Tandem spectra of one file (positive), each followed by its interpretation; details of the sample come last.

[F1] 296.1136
(107.049, 6) <C7H7O+>; (115.039, 9) <C5H7O3+>; (119.049, 6) <C8H7O+>; (136.076, 100) <C8H10NO+>; (137.079, 10); (144.066, 25) <C6H10NO3+>; (165.055, 37) <C9H9O3+>; (182.082, 30) <C9H12NO3+>; (214.087, 6) <C13H12NO2+ (CH6O4 lost)>; (232.097, 74) <C13H14NO3+ (CH2O2 + H2O lost)>; (233.101, 5); (250.108, 6) <C13H16NO4+ (CH2O2 lost)>; (260.092, 6) <C14H14NO4+ (2 H2O lost)>; (278.103, 15) <C14H16NO5+ (H2O lost)>
Annotation?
Ion C14H18NO6+, likely [M+H]+ of C14H17NO6; structure open. Likely class: Carboxylic acids and derivatives. Elutes at 111 s.
Chance of each structure for C14H17NO6 [M+H]+: CC(CC(=O)O)C(=O)NC(Cc1ccc(O)cc1)C(=O)O (0.18); O=C(O)CCCC(=O)NC(Cc1ccc(O)cc1)C(=O)O (in silico) (0.12); none of these (0.70)

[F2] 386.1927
(110.071, 21) <C5H8N3+>; (148.061, 14) <C5H10NO4+>; (179.118, 17) <C10H15N2O+>; (180.102, 18) <C10H14NO2+>; (181.134, 42) <C10H17N2O+>; (207.113, 19) <C11H15N2O2+>; (210.076, 25) <C10H12NO4+>; (212.092, 43) <C10H14NO4+>; (227.139, 100) <C11H19N2O3+>; (325.177, 14) <C16H25N2O5+ (CH3NO2 lost)>; (342.203, 22) <C16H28N3O5+ (CO2 lost)>; (350.172, 23) <C17H24N3O5+ (2 H2O lost)>; (368.182, 23) <C17H26N3O6+ (H2O lost)>; (386.190, 13) <precursor>
Annotation?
Ion C17H28N3O7+, likely [M+H]+ of C17H27N3O7; structure open. Elutes at 113 s.

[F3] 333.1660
(115.039, 7) <C5H7O3+>; (120.066, 19); (130.050, 7) <C5H8NO3+>; (168.102, 8) <C9H14NO2+>; (186.113, 100) <C9H16NO3+>; (187.116, 7); (200.128, 8) <C10H18NO3+>; (214.108, 21) <C10H16NO4+>; (224.092, 8) <C11H14NO4+>; (252.087, 11) <C12H14NO5+ (C2H11NO2 lost)>; (270.098, 13) <C12H16NO6+ (C2H9NO lost)>; (297.145, 9) <C14H21N2O5+ (2 H2O lost)>; (315.155, 8) <C14H23N2O6+ (H2O lost)>; (316.103, 6)
Best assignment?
Ion C14H25N2O7+, likely [M+H]+ of C14H24N2O7; structure open. Likely class: Carboxylic acids and derivatives. Elutes at 117 s.

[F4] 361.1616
(102.055, 100) <C4H8NO2+>; (116.071, 13) <C5H10NO2+>; (118.086, 23) <C5H12NO2+>; (129.102, 14) <C6H13N2O+>; (130.050, 14) <C5H8NO3+>; (148.061, 24) <C5H10NO4+>; (183.113, 11) <C9H15N2O2+>; (184.097, 24) <C9H14NO3+>; (186.113, 26) <C9H16NO3+>; (198.076, 17) <C9H12NO4+>; (216.087, 63) <C9H14NO5+>; (226.071, 11) <C10H12NO5+>; (244.082, 35) <C10H14NO6+>; (279.135, 15) <C14H19N2O4+ (CH6O4 lost)>
What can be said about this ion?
Ion C15H25N2O8+, likely [M+H]+ of C15H24N2O8; structure open. Elutes at 118 s.

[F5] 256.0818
(114.055, 5) <C5H8NO2+>; (116.071, 5) <C5H10NO2+>; (166.087, 14) <C9H12NO2+ (C2H2O4 lost)>; (191.972, 4); (192.066, 3); (210.076, 100) <C10H12NO4+ (CH2O2 lost)>; (211.080, 7); (212.092, 8) <C10H14NO4+ (CO2 lost)>; (256.082, 23) <precursor>
What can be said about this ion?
Ion C11H14NO6+, likely [M+H]+ of C11H13NO6; structure open. Elutes at 123 s.

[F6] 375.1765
(102.055, 8) <C4H8NO2+>; (129.102, 37) <C6H13N2O+>; (130.050, 19) <C5H8NO3+>; (148.061, 73) <C5H10NO4+>; (182.118, 14) <C10H16NO2+>; (200.128, 96) <C10H18NO3+>; (225.124, 100) <C11H17N2O3+>; (226.127, 23); (228.124, 24) <C11H18NO4+>; (238.108, 7) <C12H16NO4+>; (243.134, 10) <C11H19N2O4+>; (260.197, 9); (261.145, 10) <C11H21N2O5+>; (356.219, 10)
Best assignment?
Ion C16H27N2O8+, likely [M+H]+ of C16H26N2O8; structure open. Elutes at 138 s.
Chance of each structure for C16H26N2O8 [M+H]+: CC(C)CC(NC(=O)CCCC(=O)O)C(=O)NC(CCC(=O)O)C(=O)O (in silico) (0.07); CCC(C)C(NC(=O)CCCC(=O)O)C(=O)NC(CCC(=O)O)C(=O)O (in silico) (0.03); none of these (0.90)

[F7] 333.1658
(115.039, 13) <C5H7O3+>; (120.081, 13); (132.102, 92) <C6H14NO2+>; (156.066, 32) <C7H10NO3+>; (173.129, 100) <C8H17N2O2+>; (174.076, 48) <C7H12NO4+>; (174.132, 14); (183.077, 45) <C8H11N2O3+>; (184.061, 27) <C8H10NO4+>; (200.128, 26) <C10H18NO3+>; (201.124, 20) <C9H17N2O3+>; (202.071, 63) <C8H12NO5+>; (219.134, 19) <C9H19N2O4+>; (297.145, 15) <C14H21N2O5+ (2 H2O lost)>
Identity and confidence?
Ion C14H25N2O7+, likely [M+H]+ of C14H24N2O7; structure open. Likely class: Carboxylic acids and derivatives. Elutes at 145 s.

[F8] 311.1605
(116.071, 3) <C5H10NO2+>; (120.081, 4); (137.046, 11); (138.092, 27) <C8H12NO+>; (166.087, 22) <C9H12NO2+>; (168.102, 3) <C9H14NO2+>; (184.097, 19) <C9H14NO3+>; (194.081, 7) <C10H12NO3+>; (195.113, 3) <C10H15N2O2+>; (212.092, 32) <C10H14NO4+ (C5H9NO lost)>; (265.155, 8) <C14H21N2O3+ (CH2O2 lost)>; (266.103, 6) <C13H16NO5+ (C2H7N lost)>; (266.129, 5); (311.161, 100) <precursor>
Best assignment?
The ion is C15H23N2O5+. Elutes at 147 s.

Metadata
Species: Bacillus sp. YR335
MS platform: Q Exactive
Medium: R2A
Method: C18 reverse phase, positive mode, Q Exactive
Material: culture supernatant
Strain: Bacillus sp. YR335
Extract: methanol-water (1:1)
Study: Populus trees 153 microbial isolates
Tags: Populus tree, Plant-microbiome
